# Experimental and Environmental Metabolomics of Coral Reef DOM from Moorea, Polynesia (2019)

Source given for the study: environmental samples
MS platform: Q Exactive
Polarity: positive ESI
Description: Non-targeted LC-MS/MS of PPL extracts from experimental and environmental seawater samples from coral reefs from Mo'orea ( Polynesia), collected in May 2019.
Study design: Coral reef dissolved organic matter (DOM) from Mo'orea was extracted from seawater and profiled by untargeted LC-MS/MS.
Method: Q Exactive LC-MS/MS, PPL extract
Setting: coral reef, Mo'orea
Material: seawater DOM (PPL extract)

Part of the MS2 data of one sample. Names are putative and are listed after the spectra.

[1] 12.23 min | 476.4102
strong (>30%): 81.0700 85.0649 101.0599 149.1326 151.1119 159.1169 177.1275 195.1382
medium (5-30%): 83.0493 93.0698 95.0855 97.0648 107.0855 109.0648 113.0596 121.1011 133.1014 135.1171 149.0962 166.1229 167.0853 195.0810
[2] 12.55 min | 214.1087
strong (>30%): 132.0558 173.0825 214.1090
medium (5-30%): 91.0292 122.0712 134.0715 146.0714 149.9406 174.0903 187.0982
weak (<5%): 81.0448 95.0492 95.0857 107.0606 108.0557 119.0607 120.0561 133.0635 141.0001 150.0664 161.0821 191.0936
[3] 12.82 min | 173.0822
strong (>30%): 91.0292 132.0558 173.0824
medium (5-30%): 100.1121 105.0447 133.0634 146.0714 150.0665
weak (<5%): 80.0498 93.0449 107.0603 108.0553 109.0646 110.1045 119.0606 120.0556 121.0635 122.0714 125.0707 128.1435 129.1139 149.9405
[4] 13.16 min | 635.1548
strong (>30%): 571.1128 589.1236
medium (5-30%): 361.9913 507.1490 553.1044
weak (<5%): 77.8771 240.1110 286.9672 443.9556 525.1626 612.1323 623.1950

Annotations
1 (476.4102): Tentative composition C30H54NO3+.
2 (214.1087): The ion is C11H12N5+.
3 (173.0822): The ion is C9H9N4+.
4 (635.1548): Level 4: C26H29BrF2N8O4 | [M+H]+.
